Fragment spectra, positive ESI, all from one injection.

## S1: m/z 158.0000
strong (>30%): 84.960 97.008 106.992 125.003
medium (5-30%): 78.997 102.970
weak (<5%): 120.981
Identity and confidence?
No confident match or formula. Retention time: 0.7 min.

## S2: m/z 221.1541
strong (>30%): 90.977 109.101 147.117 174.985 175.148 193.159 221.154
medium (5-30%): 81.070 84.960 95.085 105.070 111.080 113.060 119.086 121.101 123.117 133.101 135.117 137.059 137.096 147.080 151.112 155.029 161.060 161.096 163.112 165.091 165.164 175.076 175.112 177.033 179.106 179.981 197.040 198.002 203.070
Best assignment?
Ion formula C14H21O2+; adduct and structure open. Retention time: 0.7 min.
Peak formulas, by exact mass: 221.154: C14H21O2+ precursor; 193.159: C13H21O+ (loss of CO); 179.106: C11H15O2+ (loss of C3H6); 175.148: C13H19+ (loss of CH2O2); 175.112: C12H15O+ (loss of C2H6O); 165.164: C12H21+ (loss of C2O2); 165.091: C10H13O2+ (loss of C4H8); 163.112: C11H15O+ (loss of C3H6O); 161.096: C11H13O+ (loss of C3H8O); 151.112: C10H15O+ (loss of C4H6O); 147.117: C11H15+ (loss of C3H6O2); 147.080: C10H11O+ (loss of C4H10O); 137.096: C9H13O+ (loss of C5H8O); 137.059: C8H9O2+ (loss of C6H12); 135.117: C10H15+ (loss of C4H6O2); 133.101: C10H13+ (loss of C4H8O2); 123.117: C9H15+ (loss of C5H6O2); 121.101: C9H13+ (loss of C5H8O2); 119.086: C9H11+ (loss of C5H10O2); 113.060: C6H9O2+ (loss of C8H12); 111.080: C7H11O+ (loss of C7H10O); 109.101: C8H13+ (loss of C6H8O2); 105.070: C8H9+ (loss of C6H12O2); 95.085: C7H11+ (loss of C7H10O2); 81.070: C6H9+ (loss of C8H12O2)

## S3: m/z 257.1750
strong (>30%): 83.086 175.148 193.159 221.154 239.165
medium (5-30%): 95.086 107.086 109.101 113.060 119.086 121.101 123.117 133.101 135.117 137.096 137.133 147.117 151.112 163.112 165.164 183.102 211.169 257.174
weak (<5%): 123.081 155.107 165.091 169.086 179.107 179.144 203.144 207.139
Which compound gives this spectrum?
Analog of 3-(5,6-dihydroxyheptyl)-4-methyl-2H-furan-5-one (CC1=C(CCCCC(O)C(C)O)COC1=O); mass difference +28.0313, +C2H4. Likely C14H24O4, observed as [M+H]+. The link is tentative. Retention time: 0.7 min.
Peak formulas, by exact mass: 257.174: C14H25O4+ precursor; 239.165: C14H23O3+ (loss of H2O); 221.154: C14H21O2+ (loss of 2 H2O); 203.144: C14H19O+ (loss of 3 H2O); 193.159: C13H21O+ (loss of CH2O2 + H2O); 179.107: C11H15O2+ (loss of C3H10O2); 175.148: C13H19+ (loss of CH6O4); 169.086: C9H13O3+ (loss of C5H12O); 165.164: C12H21+ (loss of C2H4O4); 163.112: C11H15O+ (loss of C3H10O3); 151.112: C10H15O+ (loss of C4H10O3); 147.117: C11H15+ (loss of C3H10O4); 137.133: C10H17+ (loss of C4H8O4); 137.096: C9H13O+ (loss of C5H12O3); 135.117: C10H15+ (loss of C4H10O4); 133.101: C10H13+ (loss of C4H12O4); 123.117: C9H15+ (loss of C5H10O4); 123.081: C8H11O+ (loss of C6H14O3); 121.101: C9H13+ (loss of C5H12O4); 119.086: C9H11+ (loss of C5H14O4); 109.101: C8H13+ (loss of C6H12O4); 107.086: C8H11+ (loss of C6H14O4); 95.086: C7H11+ (loss of C7H14O4); 83.086: C6H11+ (loss of C8H14O4)

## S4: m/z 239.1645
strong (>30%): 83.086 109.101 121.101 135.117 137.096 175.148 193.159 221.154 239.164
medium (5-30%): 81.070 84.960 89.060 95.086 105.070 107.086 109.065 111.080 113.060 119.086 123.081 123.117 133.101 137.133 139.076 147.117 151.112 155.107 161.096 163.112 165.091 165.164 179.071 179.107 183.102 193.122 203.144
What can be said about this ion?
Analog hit: 5-(6-Methyl-6-hydroxyheptyl)furan-2(5H)-one | CC(C)(O)CCCCCC1C=CC(=O)O1 | [M+H-H2O]+ | delta +44.0262 | +C2H4O. That gives C14H23O3+. The link is tentative. May be an in-source fragment of S3. Retention time: 0.8 min.
Peak formulas, by exact mass: 239.164: C14H23O3+ precursor; 221.154: C14H21O2+ (loss of H2O); 203.144: C14H19O+ (loss of 2 H2O); 193.159: C13H21O+ (loss of CH2O2); 193.122: C12H17O2+ (loss of C2H6O); 183.102: C10H15O3+ (loss of C4H8); 179.107: C11H15O2+ (loss of C3H8O); 165.091: C10H13O2+ (loss of C4H10O); 163.112: C11H15O+ (loss of C3H8O2); 161.096: C11H13O+ (loss of C3H10O2); 155.107: C9H15O2+ (loss of C5H8O); 151.112: C10H15O+ (loss of C4H8O2); 147.117: C11H15+ (loss of C3H8O3); 139.076: C8H11O2+ (loss of C6H12O); 137.096: C9H13O+ (loss of C5H10O2); 135.117: C10H15+ (loss of C4H8O3); 133.101: C10H13+ (loss of C4H10O3); 123.117: C9H15+ (loss of C5H8O3); 123.081: C8H11O+ (loss of C6H12O2); 121.101: C9H13+ (loss of C5H10O3); 119.086: C9H11+ (loss of C5H12O3); 113.060: C6H9O2+ (loss of C8H14O); 111.080: C7H11O+ (loss of C7H12O2); 109.101: C8H13+ (loss of C6H10O3); 109.065: C7H9O+ (loss of C7H14O2); 107.086: C8H11+ (loss of C6H12O3); 105.070: C8H9+ (loss of C6H14O3); 95.086: C7H11+ (loss of C7H12O3); 83.086: C6H11+ (loss of C8H12O3); 81.070: C6H9+ (loss of C8H14O3)

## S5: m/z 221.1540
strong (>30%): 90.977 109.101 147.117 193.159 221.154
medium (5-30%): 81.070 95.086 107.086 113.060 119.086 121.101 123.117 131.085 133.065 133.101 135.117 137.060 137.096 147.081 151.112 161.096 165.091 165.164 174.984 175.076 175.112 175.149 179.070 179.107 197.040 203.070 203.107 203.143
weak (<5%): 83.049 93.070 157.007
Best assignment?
Ion formula C14H21O2+; adduct and structure open. Retention time: 0.8 min.
Peak formulas, by exact mass: 221.154: C14H21O2+ precursor; 203.143: C14H19O+ (loss of H2O); 193.159: C13H21O+ (loss of CO); 179.107: C11H15O2+ (loss of C3H6); 175.149: C13H19+ (loss of CH2O2); 175.112: C12H15O+ (loss of C2H6O); 165.164: C12H21+ (loss of C2O2); 165.091: C10H13O2+ (loss of C4H8); 161.096: C11H13O+ (loss of C3H8O); 151.112: C10H15O+ (loss of C4H6O); 147.117: C11H15+ (loss of C3H6O2); 147.081: C10H11O+ (loss of C4H10O); 137.096: C9H13O+ (loss of C5H8O); 137.060: C8H9O2+ (loss of C6H12); 135.117: C10H15+ (loss of C4H6O2); 133.101: C10H13+ (loss of C4H8O2); 133.065: C9H9O+ (loss of C5H12O); 131.085: C10H11+ (loss of C4H10O2); 123.117: C9H15+ (loss of C5H6O2); 121.101: C9H13+ (loss of C5H8O2); 119.086: C9H11+ (loss of C5H10O2); 113.060: C6H9O2+ (loss of C8H12); 109.101: C8H13+ (loss of C6H8O2); 107.086: C8H11+ (loss of C6H10O2); 95.086: C7H11+ (loss of C7H10O2); 93.070: C7H9+ (loss of C7H12O2); 83.049: C5H7O+ (loss of C9H14O); 81.070: C6H9+ (loss of C8H12O2)

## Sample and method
Source given for the study: environmental samples
Mass spectrometer: Q Exactive
Material: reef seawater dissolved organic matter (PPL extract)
Extract: solid-phase extraction (PPL)
Setting: coral reef, Moorea
Project: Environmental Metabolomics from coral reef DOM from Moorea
